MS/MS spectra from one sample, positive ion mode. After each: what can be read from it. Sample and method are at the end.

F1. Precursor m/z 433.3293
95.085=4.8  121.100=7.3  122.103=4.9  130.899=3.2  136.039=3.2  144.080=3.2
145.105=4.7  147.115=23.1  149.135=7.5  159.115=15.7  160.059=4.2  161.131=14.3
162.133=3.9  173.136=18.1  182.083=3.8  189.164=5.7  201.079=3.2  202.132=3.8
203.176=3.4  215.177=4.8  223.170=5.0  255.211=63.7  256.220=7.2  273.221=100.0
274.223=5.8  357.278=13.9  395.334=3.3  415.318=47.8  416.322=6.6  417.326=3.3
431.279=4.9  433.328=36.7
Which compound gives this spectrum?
C27H45O4+; most likely C27H44O4 as [M+H]+. No structure assigned. Retention time: 314 s.
Assigned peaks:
m/z 95.085 C7H11+
m/z 121.100 C9H13+
m/z 161.131 C12H17+
m/z 189.164 C14H21+
m/z 223.170 C14H23O2+
m/z 255.211 C19H27+
m/z 273.221 C19H29O+
m/z 357.278 C24H37O2+
m/z 415.318 C27H43O3+
m/z 433.328 precursor

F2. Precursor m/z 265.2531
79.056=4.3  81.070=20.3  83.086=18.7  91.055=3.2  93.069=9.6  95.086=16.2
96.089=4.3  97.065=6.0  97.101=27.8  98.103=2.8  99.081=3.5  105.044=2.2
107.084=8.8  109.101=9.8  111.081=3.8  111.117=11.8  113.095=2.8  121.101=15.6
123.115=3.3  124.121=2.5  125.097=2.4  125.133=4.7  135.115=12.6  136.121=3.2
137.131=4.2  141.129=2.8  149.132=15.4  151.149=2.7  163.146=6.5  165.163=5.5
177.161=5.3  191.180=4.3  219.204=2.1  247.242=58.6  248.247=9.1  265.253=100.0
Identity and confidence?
Ion formula C18H33O+; adduct and structure open. Likely class: Fatty Acyls. Retention time: 327 s.
Assigned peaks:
m/z 81.070 C6H9+
m/z 83.086 C6H11+
m/z 91.055 C7H7+
m/z 93.069 C7H9+
m/z 95.086 C7H11+
m/z 97.065 C6H9O+
m/z 97.101 C7H13+
m/z 99.081 C6H11O+
m/z 107.084 C8H11+
m/z 109.101 C8H13+
m/z 111.081 C7H11O+
m/z 111.117 C8H15+
m/z 113.095 C7H13O+
m/z 121.101 C9H13+
m/z 149.132 C11H17+
m/z 151.149 C11H19+
m/z 165.163 C12H21+
m/z 191.180 C14H23+
m/z 247.242 C18H31+
m/z 265.253 precursor

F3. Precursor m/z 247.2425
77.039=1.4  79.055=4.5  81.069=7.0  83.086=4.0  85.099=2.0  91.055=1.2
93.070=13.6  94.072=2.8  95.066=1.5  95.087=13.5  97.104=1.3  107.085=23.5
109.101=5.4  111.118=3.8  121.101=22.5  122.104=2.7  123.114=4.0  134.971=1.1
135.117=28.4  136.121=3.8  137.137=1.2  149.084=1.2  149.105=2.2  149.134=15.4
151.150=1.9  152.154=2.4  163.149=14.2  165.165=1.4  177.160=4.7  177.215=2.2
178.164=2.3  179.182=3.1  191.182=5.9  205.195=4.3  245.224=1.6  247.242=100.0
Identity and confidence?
Ion formula C18H31+; adduct and structure open. Retention time: 328 s.
Assigned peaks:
m/z 77.039 C6H5+
m/z 79.055 C6H7+
m/z 81.069 C6H9+
m/z 83.086 C6H11+
m/z 91.055 C7H7+
m/z 93.070 C7H9+
m/z 107.085 C8H11+
m/z 109.101 C8H13+
m/z 121.101 C9H13+
m/z 135.117 C10H15+
m/z 163.149 C12H19+
m/z 205.195 C15H25+
m/z 247.242 precursor

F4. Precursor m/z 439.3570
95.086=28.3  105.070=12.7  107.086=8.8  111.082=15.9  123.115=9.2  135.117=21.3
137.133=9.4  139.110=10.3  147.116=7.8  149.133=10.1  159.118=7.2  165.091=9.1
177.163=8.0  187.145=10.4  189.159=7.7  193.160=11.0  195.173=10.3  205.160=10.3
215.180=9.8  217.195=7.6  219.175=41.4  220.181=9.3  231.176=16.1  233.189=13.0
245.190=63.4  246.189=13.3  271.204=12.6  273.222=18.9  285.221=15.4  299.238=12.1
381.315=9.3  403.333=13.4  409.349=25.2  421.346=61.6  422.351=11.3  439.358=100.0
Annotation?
Ion formula C30H47O2+; adduct and structure open. Retention time: 347 s.
Assigned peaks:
m/z 95.086 C7H11+
m/z 105.070 C8H9+
m/z 107.086 C8H11+
m/z 135.117 C10H15+
m/z 147.116 C11H15+
m/z 165.091 C10H13O2+
m/z 177.163 C13H21+
m/z 195.173 C13H23O+
m/z 215.180 C16H23+
m/z 217.195 C16H25+
m/z 219.175 C15H23O+
m/z 233.189 C16H25O+
m/z 245.190 C17H25O+
m/z 271.204 C19H27O+
m/z 273.222 C19H29O+
m/z 285.221 C20H29O+
m/z 299.238 C21H31O+
m/z 381.315 C27H41O+
m/z 403.333 C30H43+
m/z 421.346 C30H45O+
m/z 439.358 precursor

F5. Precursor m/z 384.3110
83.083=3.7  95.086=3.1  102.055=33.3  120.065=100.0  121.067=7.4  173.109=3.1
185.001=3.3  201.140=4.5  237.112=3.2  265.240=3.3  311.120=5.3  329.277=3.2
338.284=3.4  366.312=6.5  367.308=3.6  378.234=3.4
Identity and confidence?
Ion formula C22H42NO4+; adduct and structure open. Likely class: Carboxylic acids and derivatives. Retention time: 358 s.
Assigned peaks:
m/z 102.055 C4H8NO2+
m/z 120.065 C4H10NO3+

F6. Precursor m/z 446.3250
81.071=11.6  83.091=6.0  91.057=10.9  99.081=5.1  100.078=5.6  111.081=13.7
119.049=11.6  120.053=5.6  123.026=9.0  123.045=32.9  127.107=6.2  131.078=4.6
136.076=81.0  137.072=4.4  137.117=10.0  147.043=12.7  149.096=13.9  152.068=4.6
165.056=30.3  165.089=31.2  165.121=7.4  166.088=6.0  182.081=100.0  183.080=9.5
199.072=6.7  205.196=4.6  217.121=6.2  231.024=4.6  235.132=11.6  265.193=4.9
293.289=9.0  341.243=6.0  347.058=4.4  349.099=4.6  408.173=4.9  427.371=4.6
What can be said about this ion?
Ion formula C27H44NO4+; adduct and structure open. Retention time: 369 s.
Assigned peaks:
m/z 99.081 C6H11O+
m/z 111.081 C7H11O+
m/z 119.049 C8H7O+
m/z 136.076 C8H10NO+
m/z 147.043 C9H7O2+
m/z 149.096 C10H13O+
m/z 165.056 C12H7N+•
m/z 182.081 C9H12NO3+
m/z 183.080 C13H11O+
m/z 205.196 C15H25+
m/z 217.121 C14H17O2+
m/z 235.132 C14H19O3+

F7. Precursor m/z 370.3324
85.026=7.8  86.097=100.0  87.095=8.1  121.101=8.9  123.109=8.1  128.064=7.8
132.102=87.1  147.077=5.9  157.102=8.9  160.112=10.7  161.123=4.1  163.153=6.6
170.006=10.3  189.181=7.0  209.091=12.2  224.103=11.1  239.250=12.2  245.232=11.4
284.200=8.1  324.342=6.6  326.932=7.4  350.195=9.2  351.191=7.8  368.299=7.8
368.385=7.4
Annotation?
Ion formula C22H44NO3+; adduct and structure open. Retention time: 408 s.
Assigned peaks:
m/z 86.097 C5H12N+
m/z 121.101 C9H13+
m/z 132.102 C6H14NO2+
m/z 160.112 C11H14N+

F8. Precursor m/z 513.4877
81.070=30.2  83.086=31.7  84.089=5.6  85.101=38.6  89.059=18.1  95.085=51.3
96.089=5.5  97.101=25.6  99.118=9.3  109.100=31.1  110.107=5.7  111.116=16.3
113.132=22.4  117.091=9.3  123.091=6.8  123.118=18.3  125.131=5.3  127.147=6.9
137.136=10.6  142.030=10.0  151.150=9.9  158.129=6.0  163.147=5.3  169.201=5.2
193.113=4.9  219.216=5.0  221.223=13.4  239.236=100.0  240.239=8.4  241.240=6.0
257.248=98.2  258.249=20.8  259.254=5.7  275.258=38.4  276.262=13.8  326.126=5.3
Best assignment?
Ion formula C32H65O4+; adduct and structure open. Retention time: 410 s.
Assigned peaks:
m/z 81.070 C6H9+
m/z 83.086 C6H11+
m/z 85.101 C6H13+
m/z 95.085 C7H11+
m/z 97.101 C7H13+
m/z 109.100 C8H13+
m/z 111.116 C8H15+
m/z 113.132 C8H17+
m/z 117.091 C6H13O2+
m/z 127.147 C9H19+
m/z 163.147 C12H19+
m/z 239.236 C16H31O+
m/z 257.248 C16H33O2+
m/z 275.258 C16H35O3+

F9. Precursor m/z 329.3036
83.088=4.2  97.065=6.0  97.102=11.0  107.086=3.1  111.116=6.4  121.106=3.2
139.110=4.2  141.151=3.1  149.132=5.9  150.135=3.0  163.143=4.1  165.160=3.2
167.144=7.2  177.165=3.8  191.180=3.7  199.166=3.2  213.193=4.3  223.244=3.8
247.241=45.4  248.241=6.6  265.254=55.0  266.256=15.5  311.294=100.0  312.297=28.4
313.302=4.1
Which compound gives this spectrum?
C20H41O3+; most likely C20H40O3 as [M+H]+. No structure assigned. Likely class: Fatty Acyls. Retention time: 414 s.
Assigned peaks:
m/z 97.065 C6H9O+
m/z 97.102 C7H13+
m/z 111.116 C8H15+
m/z 149.132 C11H17+
m/z 247.241 C18H31+
m/z 265.254 C18H33O+
m/z 311.294 C20H39O2+
Possible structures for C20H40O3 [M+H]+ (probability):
ethyl 12-hydroxyoctadecanoate, CCCCCCC(O)CCCCCCCCCCC(=O)OCC: 9%
ethyl 10-hydroxyoctadecanoate, CCCCCCCCC(O)CCCCCCCCC(=O)OCC: 7%
ethyl 9-hydroxyoctadecanoate, CCCCCCCCCC(O)CCCCCCCC(=O)OCC: 6%
none of these: 78%

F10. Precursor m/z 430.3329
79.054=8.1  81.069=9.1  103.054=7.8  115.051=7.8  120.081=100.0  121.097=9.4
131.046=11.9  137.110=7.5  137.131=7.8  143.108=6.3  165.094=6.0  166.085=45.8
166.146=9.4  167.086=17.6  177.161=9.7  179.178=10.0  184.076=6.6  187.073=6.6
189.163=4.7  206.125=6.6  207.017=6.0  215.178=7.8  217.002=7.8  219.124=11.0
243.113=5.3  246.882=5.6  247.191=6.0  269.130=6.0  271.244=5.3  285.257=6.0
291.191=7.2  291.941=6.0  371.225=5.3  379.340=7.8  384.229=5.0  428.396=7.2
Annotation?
Ion formula C27H44NO3+; adduct and structure open. Retention time: 416 s.
Assigned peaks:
m/z 79.054 C6H7+
m/z 81.069 C6H9+
m/z 103.054 C8H7+
m/z 120.081 C8H10N+
m/z 166.085 C9H12NO2+
m/z 184.076 C12H10NO+
m/z 189.163 C14H21+
m/z 215.178 C16H23+
m/z 219.124 C13H17NO2+•
m/z 285.257 C21H33+

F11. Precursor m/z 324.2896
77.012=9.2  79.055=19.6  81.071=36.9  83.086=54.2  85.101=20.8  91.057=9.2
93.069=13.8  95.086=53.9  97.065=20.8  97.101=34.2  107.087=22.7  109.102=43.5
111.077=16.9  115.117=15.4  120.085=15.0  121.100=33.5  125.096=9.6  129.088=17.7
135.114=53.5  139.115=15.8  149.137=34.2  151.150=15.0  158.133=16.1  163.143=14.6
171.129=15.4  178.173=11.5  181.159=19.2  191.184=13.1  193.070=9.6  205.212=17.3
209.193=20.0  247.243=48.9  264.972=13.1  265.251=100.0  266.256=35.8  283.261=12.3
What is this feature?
Ion formula C20H38NO2+; adduct and structure open. Retention time: 419 s.
Assigned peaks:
m/z 83.086 C6H11+
m/z 85.101 C6H13+
m/z 93.069 C7H9+
m/z 95.086 C7H11+
m/z 97.065 C6H9O+
m/z 97.101 C7H13+
m/z 109.102 C8H13+
m/z 121.100 C9H13+
m/z 125.096 C8H13O+
m/z 181.159 C12H21O+
m/z 247.243 C18H31+
m/z 265.251 C18H33O+
m/z 283.261 C18H35O2+

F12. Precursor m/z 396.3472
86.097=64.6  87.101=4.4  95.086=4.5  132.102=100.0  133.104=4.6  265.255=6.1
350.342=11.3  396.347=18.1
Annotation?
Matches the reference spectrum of FA 18:1 amide of leucine: C24H45NO3, ion [M+H]+. Double-bond position and branching are not determined. Retention time: 421 s.
Assigned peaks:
m/z 86.097 C5H12N+
m/z 95.086 C7H11+
m/z 132.102 C6H14NO2+
m/z 350.342 C23H44NO+
m/z 396.347 precursor

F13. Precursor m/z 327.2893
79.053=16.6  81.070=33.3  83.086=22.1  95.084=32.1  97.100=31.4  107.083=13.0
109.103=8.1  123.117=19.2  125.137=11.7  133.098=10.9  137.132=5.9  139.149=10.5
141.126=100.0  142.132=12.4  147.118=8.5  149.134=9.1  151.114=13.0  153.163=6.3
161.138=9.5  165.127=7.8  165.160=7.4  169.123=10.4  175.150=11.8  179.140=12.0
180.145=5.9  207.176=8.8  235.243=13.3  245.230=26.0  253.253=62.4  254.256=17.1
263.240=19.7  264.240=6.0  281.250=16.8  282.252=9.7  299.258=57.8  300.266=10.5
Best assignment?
C20H39O3+; most likely C20H38O3 as [M+H]+. No structure assigned. Retention time: 422 s.
Assigned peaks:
m/z 81.070 C6H9+
m/z 83.086 C6H11+
m/z 97.100 C7H13+
m/z 123.117 C9H15+
m/z 137.132 C10H17+
m/z 139.149 C10H19+
m/z 141.126 C9H17O+
m/z 147.118 C11H15+
m/z 153.163 C11H21+
m/z 165.127 C11H17O+
m/z 235.243 C17H31+
m/z 253.253 C17H33O+
m/z 299.258 C18H35O3+
Possible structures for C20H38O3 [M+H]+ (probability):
ethyl 10-oxooctadecanoate, CCCCCCCCC(=O)CCCCCCCCC(=O)OCC: 25%
none of these: 75%

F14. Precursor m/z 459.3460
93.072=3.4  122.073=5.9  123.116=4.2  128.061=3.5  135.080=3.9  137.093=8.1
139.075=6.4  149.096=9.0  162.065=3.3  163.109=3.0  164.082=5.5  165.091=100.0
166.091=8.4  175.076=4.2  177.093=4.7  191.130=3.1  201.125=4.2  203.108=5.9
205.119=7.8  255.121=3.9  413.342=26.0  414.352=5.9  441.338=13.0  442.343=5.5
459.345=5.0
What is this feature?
Ion formula C29H47O4+; adduct and structure open. Likely class: Prenol lipids. Retention time: 425 s.
Assigned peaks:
m/z 123.116 C9H15+
m/z 139.075 C8H11O2+
m/z 149.096 C10H13O+
m/z 165.091 C10H13O2+
m/z 413.342 C28H45O2+
m/z 441.338 C29H45O3+
m/z 459.345 precursor

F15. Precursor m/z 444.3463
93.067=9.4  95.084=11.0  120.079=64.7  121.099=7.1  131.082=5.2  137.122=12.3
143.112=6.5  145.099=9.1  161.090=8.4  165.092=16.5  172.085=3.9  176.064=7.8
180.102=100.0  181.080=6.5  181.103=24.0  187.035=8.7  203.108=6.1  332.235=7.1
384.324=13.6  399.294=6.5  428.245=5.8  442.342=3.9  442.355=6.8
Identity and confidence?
C28H46NO3+; most likely C28H45NO3 as [M+H]+. No structure assigned. Likely class: Carboxylic acids and derivatives. Retention time: 456 s.
Assigned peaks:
m/z 180.102 C10H14NO2+
m/z 203.108 C13H15O2+
m/z 384.324 C26H42NO+

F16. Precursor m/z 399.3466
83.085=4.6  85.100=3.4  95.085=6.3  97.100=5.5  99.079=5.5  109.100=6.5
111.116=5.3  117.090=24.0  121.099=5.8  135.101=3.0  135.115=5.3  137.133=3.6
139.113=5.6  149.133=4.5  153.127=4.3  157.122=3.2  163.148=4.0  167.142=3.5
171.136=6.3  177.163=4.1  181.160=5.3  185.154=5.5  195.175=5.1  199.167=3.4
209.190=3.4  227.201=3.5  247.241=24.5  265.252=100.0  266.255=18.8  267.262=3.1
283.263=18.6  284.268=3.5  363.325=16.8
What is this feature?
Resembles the [M+H]+ spectrum of MG 18:1 (m/z 357.2999); the precursor differs by +C3H6. That gives C24H46O4 ([M+H]+). Treat the relationship as a lead only. Retention time: 461 s.
Assigned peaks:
m/z 83.085 C6H11+
m/z 85.100 C6H13+
m/z 95.085 C7H11+
m/z 97.100 C7H13+
m/z 109.100 C8H13+
m/z 111.116 C8H15+
m/z 117.090 C6H13O2+
m/z 137.133 C10H17+
m/z 149.133 C11H17+
m/z 153.127 C10H17O+
m/z 157.122 C9H17O2+
m/z 163.148 C12H19+
m/z 167.142 C11H19O+
m/z 177.163 C13H21+
m/z 185.154 C11H21O2+
m/z 209.190 C14H25O+
m/z 227.201 C14H27O2+
m/z 265.252 C18H33O+
m/z 283.263 C18H35O2+

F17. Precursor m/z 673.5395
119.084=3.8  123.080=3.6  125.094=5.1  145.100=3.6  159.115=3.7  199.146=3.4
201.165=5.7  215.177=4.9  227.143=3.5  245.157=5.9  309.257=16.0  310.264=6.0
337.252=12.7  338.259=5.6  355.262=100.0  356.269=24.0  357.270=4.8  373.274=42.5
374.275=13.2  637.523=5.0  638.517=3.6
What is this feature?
C42H73O6+; most likely C42H72O6 as [M+H]+. No structure assigned. Likely class: Steroids and steroid derivatives. Retention time: 485 s.
Assigned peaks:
m/z 309.257 C23H33+
m/z 337.252 C24H33O+
m/z 355.262 C24H35O2+
m/z 356.269 C24H36O2+•
m/z 373.274 C24H37O3+
Possible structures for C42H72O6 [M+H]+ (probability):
CCCCCCC(O)CCCCCCCCCCC(=O)OC1CCC2(C)C(CCC3C2CC(=O)C2(C)C(C(C)CCC(=O)O)CCC32)C1 (in silico): 9%
CCCCCCCCC=CCCCCCCCC(=O)OC1CCC2(C)C(C1)CC(O)C1C2CC(O)C2(C)C(C(C)CCC(=O)O)CCC12: 7%
none of these: 84%

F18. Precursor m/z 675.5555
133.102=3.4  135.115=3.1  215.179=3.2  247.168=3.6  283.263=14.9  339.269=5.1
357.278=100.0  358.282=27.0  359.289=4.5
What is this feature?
Ion formula C42H75O6+; adduct and structure open. Likely class: Steroids and steroid derivatives. Retention time: 500 s.
Assigned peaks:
m/z 283.263 C18H35O2+
m/z 339.269 C24H35O+
m/z 357.278 C24H37O2+

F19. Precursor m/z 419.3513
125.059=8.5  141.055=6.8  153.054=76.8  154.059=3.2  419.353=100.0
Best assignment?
C27H47O3+; most likely C27H46O3 as [M+H]+. No structure assigned. Retention time: 513 s.
Assigned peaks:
m/z 125.059 C7H9O2+
m/z 141.055 C7H9O3+
m/z 153.054 C8H9O3+
m/z 419.353 precursor
Possible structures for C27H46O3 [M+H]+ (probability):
CCCCCCCCCCCCCCCCCCCCC1=CC(=O)C=C(OC)C1=O (in silico): 8%
COc1c(O)cc(O)cc1CCC(C)CCCC(C)CCCC(C)CCC=C(C)C: 4%
none of these: 88%

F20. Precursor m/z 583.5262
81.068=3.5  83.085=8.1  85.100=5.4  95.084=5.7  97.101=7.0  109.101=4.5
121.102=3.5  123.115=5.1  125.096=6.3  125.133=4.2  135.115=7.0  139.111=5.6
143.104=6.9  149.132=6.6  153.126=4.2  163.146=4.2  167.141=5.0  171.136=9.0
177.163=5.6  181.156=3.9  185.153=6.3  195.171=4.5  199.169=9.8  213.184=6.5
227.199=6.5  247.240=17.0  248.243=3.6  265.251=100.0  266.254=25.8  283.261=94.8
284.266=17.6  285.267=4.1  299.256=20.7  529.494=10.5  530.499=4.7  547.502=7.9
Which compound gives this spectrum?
Ion formula C36H71O5+; adduct and structure open. Likely class: Fatty Acyls. Retention time: 552 s.
Assigned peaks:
m/z 83.085 C6H11+
m/z 97.101 C7H13+
m/z 109.101 C8H13+
m/z 125.096 C8H13O+
m/z 125.133 C9H17+
m/z 139.111 C9H15O+
m/z 149.132 C11H17+
m/z 153.126 C10H17O+
m/z 171.136 C10H19O2+
m/z 177.163 C13H21+
m/z 185.153 C11H21O2+
m/z 199.169 C12H23O2+
m/z 213.184 C13H25O2+
m/z 227.199 C14H27O2+
m/z 247.240 C18H31+
m/z 265.251 C18H33O+
m/z 283.261 C18H35O2+
m/z 299.256 C18H35O3+
m/z 529.494 C36H65O2+

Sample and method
Organism or sample type: Homo sapiens
Mass spectrometer: maXis
This injection: clinical group: healthy; method: reverse phase C18, ESI positive, maXis II; material: feces; extract: methanol-water (1:1)
Project: twin study
